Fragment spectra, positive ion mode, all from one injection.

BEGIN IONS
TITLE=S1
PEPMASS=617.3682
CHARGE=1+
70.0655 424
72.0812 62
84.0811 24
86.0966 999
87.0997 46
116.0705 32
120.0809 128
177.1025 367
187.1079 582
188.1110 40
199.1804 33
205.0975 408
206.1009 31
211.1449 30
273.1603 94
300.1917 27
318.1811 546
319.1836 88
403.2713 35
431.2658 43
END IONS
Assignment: Ion C31H49N6O7+, likely [M+H]+ of C31H48N6O7; structure open. Class: Polypeptides. RT = 3.0 min.
Annotated peaks: 431.2658 = C23H35N4O4+ | 318.1811 = C17H24N3O3+ | 273.1603 = C16H21N2O2+ | 205.0975 = C11H13N2O2+ | 187.1079 = C8H15N2O3+ | 177.1025 = C10H13N2O+ | 86.0966 = C5H12N+ | 72.0812 = C4H10N+ | 70.0655 = C4H8N+

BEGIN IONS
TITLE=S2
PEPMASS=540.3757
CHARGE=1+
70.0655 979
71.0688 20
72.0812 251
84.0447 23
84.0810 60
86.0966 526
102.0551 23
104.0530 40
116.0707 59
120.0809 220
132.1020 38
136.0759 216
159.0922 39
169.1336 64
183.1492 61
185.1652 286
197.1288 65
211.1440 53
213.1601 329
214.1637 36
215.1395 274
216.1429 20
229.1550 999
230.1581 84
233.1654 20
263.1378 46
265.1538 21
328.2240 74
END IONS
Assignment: Ion C27H50N5O6+, likely [M+H]+ of C27H49N5O6; structure open. RT = 2.9 min.
Annotated peaks: 328.2240 = C16H30N3O4+ | 229.1550 = C11H21N2O3+ | 215.1395 = C10H19N2O3+ | 213.1601 = C11H21N2O2+ | 211.1440 = C11H19N2O2+ | 197.1288 = C10H17N2O2+ | 185.1652 = C10H21N2O+ | 183.1492 = C10H19N2O+ | 169.1336 = C9H17N2O+ | 136.0759 = C8H10NO+ | 116.0707 = C5H10NO2+ | 86.0966 = C5H12N+ | 84.0810 = C5H10N+ | 72.0812 = C4H10N+ | 70.0655 = C4H8N+

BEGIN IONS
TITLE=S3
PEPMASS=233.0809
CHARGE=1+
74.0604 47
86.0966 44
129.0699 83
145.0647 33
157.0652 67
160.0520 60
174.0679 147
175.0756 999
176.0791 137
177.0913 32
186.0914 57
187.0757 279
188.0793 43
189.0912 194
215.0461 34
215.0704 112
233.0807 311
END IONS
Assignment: Ion formula C13H13O4+; adduct and structure open. RT = 2.8 min.
Annotated peaks: 233.0807 = C13H13O4+ (precursor) | 215.0704 = C13H11O3+ (H2O lost) | 189.0912 = C12H13O2+ (CO2 lost) | 187.0757 = C12H11O2+ (CH2O2 lost) | 175.0756 = C11H11O2+ (C2H2O2 lost) | 174.0679 = C11H10O2+• | 157.0652 = C11H9O+ (C2H4O3 lost) | 129.0699 = C10H9+

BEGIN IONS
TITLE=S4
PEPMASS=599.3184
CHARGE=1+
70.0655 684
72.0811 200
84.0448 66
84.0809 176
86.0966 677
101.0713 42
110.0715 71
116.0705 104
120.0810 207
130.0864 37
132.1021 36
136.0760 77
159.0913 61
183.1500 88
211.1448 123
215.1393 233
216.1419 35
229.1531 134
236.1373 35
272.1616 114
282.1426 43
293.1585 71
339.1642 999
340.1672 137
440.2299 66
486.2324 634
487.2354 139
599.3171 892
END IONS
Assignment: Ion C28H44N6NaO7+, likely [M+Na]+ of C28H44N6O7; structure open. RT = 2.8 min.
Annotated peaks: 599.3171 = C28H44N6NaO7+ (precursor) | 229.1531 = C9H22N2NaO3+ | 215.1393 = C10H19N2O3+ | 183.1500 = C10H19N2O+ | 159.0913 = C10H11N2+ | 136.0760 = C8H10NO+ | 116.0705 = C5H10NO2+ | 110.0715 = C5H8N3+ | 101.0713 = C4H9N2O+ | 86.0966 = C5H12N+ | 84.0809 = C5H10N+ | 84.0448 = C4H6NO+ | 72.0811 = C4H10N+ | 70.0655 = C4H8N+

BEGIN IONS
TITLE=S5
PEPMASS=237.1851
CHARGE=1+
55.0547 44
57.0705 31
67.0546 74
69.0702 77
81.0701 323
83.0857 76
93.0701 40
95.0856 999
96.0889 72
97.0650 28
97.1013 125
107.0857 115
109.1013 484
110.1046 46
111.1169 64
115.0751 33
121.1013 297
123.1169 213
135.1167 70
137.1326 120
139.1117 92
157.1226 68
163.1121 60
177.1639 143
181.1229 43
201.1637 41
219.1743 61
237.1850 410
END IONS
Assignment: Ion C15H25O2+, likely [M+H]+ of C15H24O2; structure open. RT = 2.9 min.
Annotated peaks: 237.1850 = C15H25O2+ (precursor) | 219.1743 = C15H23O+ (H2O lost) | 201.1637 = C15H21+ (2 H2O lost) | 181.1229 = C11H17O2+ (C4H8 lost) | 177.1639 = C13H21+ (C2H4O2 lost) | 163.1121 = C11H15O+ (C4H10O lost) | 157.1226 = C9H17O2+ (C6H8 lost) | 139.1117 = C9H15O+ (C6H10O lost) | 137.1326 = C10H17+ | 135.1167 = C10H15+ | 123.1169 = C9H15+ | 121.1013 = C9H13+ | 111.1169 = C8H15+ | 109.1013 = C8H13+ | 107.0857 = C8H11+ | 97.1013 = C7H13+ | 95.0856 = C7H11+ | 93.0701 = C7H9+ | 83.0857 = C6H11+ | 81.0701 = C6H9+ | 69.0702 = C5H9+ | 67.0546 = C5H7+ | 55.0547 = C4H7+

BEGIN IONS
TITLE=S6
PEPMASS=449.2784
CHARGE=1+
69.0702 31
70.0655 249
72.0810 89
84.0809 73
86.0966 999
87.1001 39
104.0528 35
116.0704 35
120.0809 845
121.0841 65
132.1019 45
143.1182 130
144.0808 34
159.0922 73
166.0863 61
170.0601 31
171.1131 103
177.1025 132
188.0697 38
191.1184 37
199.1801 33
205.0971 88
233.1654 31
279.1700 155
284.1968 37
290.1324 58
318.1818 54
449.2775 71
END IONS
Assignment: Ion C23H37N4O5+, likely [M+H]+ of C23H36N4O5; structure open. Class: Polypeptides. RT = 3.0 min.
Annotated peaks: 449.2775 = C23H37N4O5+ (precursor) | 318.1818 = C17H24N3O3+ | 279.1700 = C15H23N2O3+ | 205.0971 = C11H13N2O2+ | 177.1025 = C10H13N2O+ | 171.1131 = C8H15N2O2+ | 166.0863 = C9H12NO2+ | 159.0922 = C10H11N2+ | 143.1182 = C7H15N2O+ | 132.1019 = C6H14NO2+ | 86.0966 = C5H12N+ | 84.0809 = C5H10N+ | 72.0810 = C4H10N+ | 70.0655 = C4H8N+

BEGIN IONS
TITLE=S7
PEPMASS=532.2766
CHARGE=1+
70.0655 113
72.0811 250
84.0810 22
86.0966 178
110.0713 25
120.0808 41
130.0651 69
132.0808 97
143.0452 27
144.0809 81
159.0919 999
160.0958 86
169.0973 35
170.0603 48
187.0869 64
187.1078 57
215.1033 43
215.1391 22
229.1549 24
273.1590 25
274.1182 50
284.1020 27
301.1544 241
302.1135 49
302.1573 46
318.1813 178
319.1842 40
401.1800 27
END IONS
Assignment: Ion C26H38N5O7+, likely [M+H]+ of C26H37N5O7; structure open. RT = 2.8 min.
Ranked candidates for C26H37N5O7 [M+H]+: CCC(C)C(NC(=O)C(Cc1c[nH]c2ccccc12)NC(=O)C(CC(=O)O)NC(=O)C(N)C(C)C)C(=O)O (in silico) (0.08) | CC(C)CC(NC(=O)C(Cc1c[nH]c2ccccc12)NC(=O)C(CC(=O)O)NC(=O)C(N)C(C)C)C(=O)O (in silico) (0.04) | other (0.88)
Annotated peaks: 318.1813 = C17H24N3O3+ | 302.1135 = C15H16N3O4+ | 301.1544 = C17H21N2O3+ | 274.1182 = C14H16N3O3+ | 215.1033 = C9H15N2O4+ | 187.1078 = C8H15N2O3+ | 187.0869 = C11H11N2O+ | 170.0603 = C11H8NO+ | 159.0919 = C10H11N2+ | 144.0809 = C10H10N+ | 132.0808 = C9H10N+ | 130.0651 = C9H8N+ | 86.0966 = C5H12N+ | 72.0811 = C4H10N+ | 70.0655 = C4H8N+

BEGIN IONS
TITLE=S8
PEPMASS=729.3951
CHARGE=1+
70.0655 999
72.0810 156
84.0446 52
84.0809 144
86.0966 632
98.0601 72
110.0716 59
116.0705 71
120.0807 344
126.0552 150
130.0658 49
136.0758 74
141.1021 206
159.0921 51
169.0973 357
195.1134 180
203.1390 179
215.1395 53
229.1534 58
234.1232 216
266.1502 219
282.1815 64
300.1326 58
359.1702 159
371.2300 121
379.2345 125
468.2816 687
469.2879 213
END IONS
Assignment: Ion C35H53N8O9+, likely [M+H]+ of C35H52N8O9; structure open. Class: Polypeptides. RT = 2.9 min.
Ranked candidates for C35H52N8O9 [M+H]+: CC(C)CC(NC(=O)C(C)NC(=O)C1CCCN1C(=O)C1CCCN1C(=O)C(Cc1ccccc1)NC(=O)C(N)CC(N)=O)C(=O)NC(C)C(=O)O (in silico) (0.19) | other (0.81)
Annotated peaks: 468.2816 = C22H38N5O6+ | 282.1815 = C14H24N3O3+ | 266.1502 = C13H20N3O3+ | 234.1232 = C12H16N3O2+ | 215.1395 = C10H19N2O3+ | 203.1390 = C9H19N2O3+ | 195.1134 = C10H15N2O2+ | 169.0973 = C8H13N2O2+ | 159.0921 = C10H11N2+ | 141.1021 = C7H13N2O+ | 136.0758 = C8H10NO+ | 130.0658 = C9H8N+ | 126.0552 = C6H8NO2+ | 116.0705 = C5H10NO2+ | 110.0716 = C5H8N3+ | 98.0601 = C5H8NO+ | 86.0966 = C5H12N+ | 84.0809 = C5H10N+ | 84.0446 = C4H6NO+ | 72.0810 = C4H10N+ | 70.0655 = C4H8N+

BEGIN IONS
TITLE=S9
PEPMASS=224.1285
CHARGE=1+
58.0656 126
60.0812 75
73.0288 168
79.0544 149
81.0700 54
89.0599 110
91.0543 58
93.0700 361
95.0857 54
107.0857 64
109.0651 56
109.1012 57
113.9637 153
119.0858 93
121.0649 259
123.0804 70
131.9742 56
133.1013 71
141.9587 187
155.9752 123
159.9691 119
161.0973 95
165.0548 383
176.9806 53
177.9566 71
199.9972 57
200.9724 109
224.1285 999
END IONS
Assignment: Ion formula C12H18NO3+; adduct and structure open. RT = 2.9 min.
Annotated peaks: 224.1285 = C12H18NO3+ (precursor) | 165.0548 = C9H9O3+ (C3H9N lost) | 161.0973 = C11H13O+ (CH5NO2 lost) | 133.1013 = C10H13+ (C2H5NO3 lost) | 123.0804 = C8H11O+ | 121.0649 = C8H9O+ | 119.0858 = C9H11+ | 109.1012 = C8H13+ | 109.0651 = C7H9O+ | 107.0857 = C8H11+ | 95.0857 = C7H11+ | 93.0700 = C7H9+ | 91.0543 = C7H7+ | 81.0700 = C6H9+ | 79.0544 = C6H7+ | 73.0288 = C3H5O2+ | 60.0812 = C3H10N+ | 58.0656 = C3H8N+

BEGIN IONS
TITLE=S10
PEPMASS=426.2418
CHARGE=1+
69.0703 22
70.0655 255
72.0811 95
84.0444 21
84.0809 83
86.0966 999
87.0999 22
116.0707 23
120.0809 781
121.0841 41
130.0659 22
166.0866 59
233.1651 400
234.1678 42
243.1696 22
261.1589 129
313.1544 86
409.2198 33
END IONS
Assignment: Ion C24H32N3O4+, likely [M+H]+ of C24H31N3O4; structure open. RT = 3.0 min.
Ranked candidates for C24H31N3O4 [M+H]+: Ile-Phe-Phe, CCC(C)C(N)C(=O)NC(Cc1ccccc1)C(=O)NC(Cc1ccccc1)C(=O)O (0.44) | Leu-Phe-Phe, CC(C)CC(N)C(=O)NC(Cc1ccccc1)C(=O)NC(Cc1ccccc1)C(=O)O (0.09) | other (0.47)
Annotated peaks: 313.1544 = C18H21N2O3+ | 261.1589 = C15H21N2O2+ | 233.1651 = C14H21N2O+ | 166.0866 = C9H12NO2+ | 86.0966 = C5H12N+ | 84.0809 = C5H10N+ | 72.0811 = C4H10N+ | 70.0655 = C4H8N+

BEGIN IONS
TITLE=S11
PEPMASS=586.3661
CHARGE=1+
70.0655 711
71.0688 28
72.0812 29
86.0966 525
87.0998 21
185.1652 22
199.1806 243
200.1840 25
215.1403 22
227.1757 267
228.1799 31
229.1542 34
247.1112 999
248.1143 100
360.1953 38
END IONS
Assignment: Ion C28H52N5O6S+, likely [M+H]+ of C28H51N5O6S; structure open. Class: Polypeptides. RT = 3.0 min.
Annotated peaks: 227.1757 = C12H23N2O2+ | 199.1806 = C11H23N2O+ | 86.0966 = C5H12N+ | 70.0655 = C4H8N+

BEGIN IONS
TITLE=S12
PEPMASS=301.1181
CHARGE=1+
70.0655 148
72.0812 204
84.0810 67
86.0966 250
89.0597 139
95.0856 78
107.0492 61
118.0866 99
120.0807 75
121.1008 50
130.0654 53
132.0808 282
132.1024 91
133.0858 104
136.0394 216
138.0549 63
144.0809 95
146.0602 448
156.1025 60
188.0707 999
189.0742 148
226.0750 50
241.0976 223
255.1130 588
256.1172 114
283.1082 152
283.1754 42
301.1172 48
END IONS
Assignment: Ion C16H17N2O4+, likely [M+H]+ of C16H16N2O4; structure open. RT = 3.0 min.
Ranked candidates for C16H16N2O4 [M+H]+: CC(=O)C=CC(=O)NC(Cc1c[nH]c2ccccc12)C(=O)O (in silico) (0.12) | other (0.88)
Annotated peaks: 301.1172 = C16H17N2O4+ (precursor) | 283.1082 = C16H15N2O3+ (H2O lost) | 255.1130 = C15H15N2O2+ (CH2O2 lost) | 241.0976 = C14H13N2O2+ (C2H4O2 lost) | 188.0707 = C11H10NO2+ | 146.0602 = C9H8NO+ | 144.0809 = C10H10N+ | 138.0549 = C7H8NO2+ | 136.0394 = C7H6NO2+ | 132.0808 = C9H10N+ | 130.0654 = C9H8N+ | 121.1008 = C9H13+ | 107.0492 = C7H7O+ | 95.0856 = C7H11+ | 84.0810 = C5H10N+ | 72.0812 = C4H10N+ | 70.0655 = C4H8N+

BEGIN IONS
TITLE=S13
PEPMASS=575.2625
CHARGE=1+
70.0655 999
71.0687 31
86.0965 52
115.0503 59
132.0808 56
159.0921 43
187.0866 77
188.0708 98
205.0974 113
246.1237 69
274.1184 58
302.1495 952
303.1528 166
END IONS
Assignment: Ion formula C30H35N6O6+; adduct and structure open. Class: Polypeptides. RT = 3.0 min.
Annotated peaks: 302.1495 = C16H20N3O3+ | 274.1184 = C14H16N3O3+ | 246.1237 = C13H16N3O2+ | 205.0974 = C11H13N2O2+ | 188.0708 = C11H10NO2+ | 187.0866 = C11H11N2O+ | 159.0921 = C10H11N2+ | 132.0808 = C9H10N+ | 115.0503 = C4H7N2O2+ | 86.0965 = C5H12N+ | 70.0655 = C4H8N+

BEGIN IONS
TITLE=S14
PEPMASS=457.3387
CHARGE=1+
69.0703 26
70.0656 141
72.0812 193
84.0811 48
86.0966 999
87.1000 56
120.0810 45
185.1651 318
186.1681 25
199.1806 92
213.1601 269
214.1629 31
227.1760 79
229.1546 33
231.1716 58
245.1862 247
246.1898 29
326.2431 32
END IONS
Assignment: Ion C23H45N4O5+, likely [M+H]+ of C23H44N4O5; structure open. RT = 2.9 min.
Annotated peaks: 245.1862 = C12H25N2O3+ | 231.1716 = C11H23N2O3+ | 227.1760 = C12H23N2O2+ | 213.1601 = C11H21N2O2+ | 199.1806 = C11H23N2O+ | 185.1651 = C10H21N2O+ | 86.0966 = C5H12N+ | 84.0811 = C5H10N+ | 72.0812 = C4H10N+ | 70.0656 = C4H8N+

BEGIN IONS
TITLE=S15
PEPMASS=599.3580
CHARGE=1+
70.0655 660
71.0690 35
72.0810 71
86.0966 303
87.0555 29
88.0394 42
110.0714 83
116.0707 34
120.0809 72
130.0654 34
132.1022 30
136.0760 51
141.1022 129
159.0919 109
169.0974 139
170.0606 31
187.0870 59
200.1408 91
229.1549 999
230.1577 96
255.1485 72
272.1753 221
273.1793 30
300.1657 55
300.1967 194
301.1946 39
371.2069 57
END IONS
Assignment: Ion C31H47N6O6+, likely [M+H]+ of C31H46N6O6; structure open. Class: Polypeptides. RT = 3.0 min.
Annotated peaks: 371.2069 = C20H27N4O3+ | 300.1967 = C19H26NO2+ | 300.1657 = C12H22N5O4+ | 272.1753 = C16H22N3O+ | 255.1485 = C16H19N2O+ | 229.1549 = C11H21N2O3+ | 187.0870 = C11H11N2O+ | 169.0974 = C8H13N2O2+ | 159.0919 = C10H11N2+ | 141.1022 = C7H13N2O+ | 136.0760 = C8H10NO+ | 110.0714 = C5H8N3+ | 88.0394 = C3H6NO2+ | 86.0966 = C5H12N+ | 72.0810 = C4H10N+ | 70.0655 = C4H8N+

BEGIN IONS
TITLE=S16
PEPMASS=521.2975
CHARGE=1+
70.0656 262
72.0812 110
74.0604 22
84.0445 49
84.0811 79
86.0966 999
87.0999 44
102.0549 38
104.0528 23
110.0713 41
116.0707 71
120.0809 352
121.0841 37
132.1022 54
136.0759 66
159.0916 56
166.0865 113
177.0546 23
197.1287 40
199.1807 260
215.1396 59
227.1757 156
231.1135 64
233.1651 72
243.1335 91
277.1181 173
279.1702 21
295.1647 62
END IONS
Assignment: Ion C26H41N4O7+, likely [M+H]+ of C26H40N4O7; structure open. RT = 2.8 min.
Annotated peaks: 295.1647 = C15H23N2O4+ | 277.1181 = C14H17N2O4+ | 243.1335 = C11H19N2O4+ | 233.1651 = C14H21N2O+ | 231.1135 = C13H15N2O2+ | 227.1757 = C12H23N2O2+ | 215.1396 = C10H19N2O3+ | 199.1807 = C11H23N2O+ | 166.0865 = C9H12NO2+ | 159.0916 = C10H11N2+ | 136.0759 = C8H10NO+ | 132.1022 = C6H14NO2+ | 116.0707 = C5H10NO2+ | 110.0713 = C5H8N3+ | 86.0966 = C5H12N+ | 84.0811 = C5H10N+ | 84.0445 = C4H6NO+ | 72.0812 = C4H10N+ | 70.0656 = C4H8N+

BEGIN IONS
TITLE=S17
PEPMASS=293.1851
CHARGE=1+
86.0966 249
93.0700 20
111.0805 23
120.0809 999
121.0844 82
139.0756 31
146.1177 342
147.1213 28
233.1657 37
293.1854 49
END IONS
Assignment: Ion C16H25N2O3+, likely [M+H]+ of C16H24N2O3; structure open. RT = 2.8 min.
Ranked candidates for C16H24N2O3 [M+H]+: COC(=O)C(CC(C)C)NC(=O)C(N)Cc1ccccc1 (0.46) | COC(=O)C(Cc1ccccc1)NC(=O)C(N)CC(C)C (0.07) | CCC(C)C(NC(=O)C(N)Cc1ccccc1)C(=O)OC (in silico) (0.03) | other (0.44)
Annotated peaks: 293.1854 = C16H25N2O3+ (precursor) | 146.1177 = C7H16NO2+ | 86.0966 = C5H12N+

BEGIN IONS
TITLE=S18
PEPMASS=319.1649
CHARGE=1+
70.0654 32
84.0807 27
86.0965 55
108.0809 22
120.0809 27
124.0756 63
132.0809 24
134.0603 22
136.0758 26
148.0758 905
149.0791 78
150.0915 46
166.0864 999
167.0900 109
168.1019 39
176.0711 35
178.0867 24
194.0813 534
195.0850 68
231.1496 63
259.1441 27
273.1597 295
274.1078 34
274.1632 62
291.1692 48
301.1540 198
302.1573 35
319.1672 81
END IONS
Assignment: Ion C17H23N2O4+, likely [M+H]+ of C17H22N2O4; structure open. RT = 3.0 min.
Annotated peaks: 319.1672 = C17H23N2O4+ (precursor) | 301.1540 = C17H21N2O3+ (H2O lost) | 291.1692 = C16H23N2O3+ (CO lost) | 273.1597 = C16H21N2O2+ (CH2O2 lost) | 231.1496 = C14H19N2O+ (C3H4O3 lost) | 194.0813 = C10H12NO3+ | 166.0864 = C9H12NO2+ | 150.0915 = C9H12NO+ | 148.0758 = C9H10NO+ | 124.0756 = C7H10NO+ | 86.0965 = C5H12N+

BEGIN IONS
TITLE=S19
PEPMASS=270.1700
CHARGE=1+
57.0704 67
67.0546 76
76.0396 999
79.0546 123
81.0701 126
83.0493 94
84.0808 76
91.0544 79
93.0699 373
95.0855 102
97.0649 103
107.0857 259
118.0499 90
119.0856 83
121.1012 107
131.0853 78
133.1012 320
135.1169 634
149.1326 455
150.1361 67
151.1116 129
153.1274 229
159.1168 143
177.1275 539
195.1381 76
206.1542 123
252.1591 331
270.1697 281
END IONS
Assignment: Ion C14H24NO4+, likely [M+H]+ of C14H23NO4; structure open. Class: Carboxylic acids and derivatives. RT = 2.8 min.
Ranked candidates for C14H23NO4 [M+H]+: CCCCCC1C(=O)CCC1CC(=O)NCC(=O)O (in silico) (0.12) | other (0.88)
Annotated peaks: 270.1697 = C14H24NO4+ (precursor) | 252.1591 = C14H22NO3+ (H2O lost) | 206.1542 = C13H20NO+ (CH2O2 + H2O lost) | 195.1381 = C12H19O2+ (C2H5NO2 lost) | 177.1275 = C12H17O+ (C2H7NO3 lost) | 159.1168 = C12H15+ | 153.1274 = C10H17O+ | 151.1116 = C10H15O+ | 149.1326 = C11H17+ | 135.1169 = C10H15+ | 133.1012 = C10H13+ | 131.0853 = C10H11+ | 121.1012 = C9H13+ | 119.0856 = C9H11+ | 118.0499 = C4H8NO3+ | 107.0857 = C8H11+ | 97.0649 = C6H9O+ | 95.0855 = C7H11+ | 93.0699 = C7H9+ | 91.0544 = C7H7+ | 84.0808 = C5H10N+ | 83.0493 = C5H7O+ | 81.0701 = C6H9+ | 79.0546 = C6H7+ | 76.0396 = C2H6NO2+ | 67.0546 = C5H7+ | 57.0704 = C4H9+

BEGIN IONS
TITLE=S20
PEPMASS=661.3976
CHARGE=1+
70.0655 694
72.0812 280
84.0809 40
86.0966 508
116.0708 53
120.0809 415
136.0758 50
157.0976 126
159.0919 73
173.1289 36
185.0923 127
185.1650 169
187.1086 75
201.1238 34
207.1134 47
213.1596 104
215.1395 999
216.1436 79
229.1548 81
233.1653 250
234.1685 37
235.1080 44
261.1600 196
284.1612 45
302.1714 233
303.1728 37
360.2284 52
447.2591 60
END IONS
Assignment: Ion C33H53N6O8+, likely [M+H]+ of C33H52N6O8; structure open. RT = 2.8 min.
Ranked candidates for C33H52N6O8 [M+H]+: CC(C)CC(NC(=O)C(N)Cc1ccccc1)C(=O)NC(C(=O)NC(CO)C(=O)N1CCCC1C(=O)NC(C(=O)O)C(C)C)C(C)C (in silico) (0.14) | other (0.86)
Annotated peaks: 360.2284 = C20H30N3O3+ | 302.1714 = C13H24N3O5+ | 284.1612 = C13H22N3O4+ | 261.1600 = C15H21N2O2+ | 235.1080 = C12H15N2O3+ | 233.1653 = C14H21N2O+ | 229.1548 = C11H21N2O3+ | 215.1395 = C10H19N2O3+ | 213.1596 = C11H21N2O2+ | 207.1134 = C11H15N2O2+ | 187.1086 = C8H15N2O3+ | 185.1650 = C10H21N2O+ | 185.0923 = C8H13N2O3+ | 159.0919 = C10H11N2+ | 157.0976 = C7H13N2O2+ | 136.0758 = C8H10NO+ | 116.0708 = C5H10NO2+ | 86.0966 = C5H12N+ | 72.0812 = C4H10N+ | 70.0655 = C4H8N+

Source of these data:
Organism: Mus musculus
Instrument: QExactive
Study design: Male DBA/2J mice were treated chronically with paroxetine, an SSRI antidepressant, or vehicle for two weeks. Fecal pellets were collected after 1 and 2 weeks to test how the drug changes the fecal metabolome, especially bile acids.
Sample: time: 2 weeks; material: feces; strain: DBA/2J
Dataset: Mouse Paroxetine administration
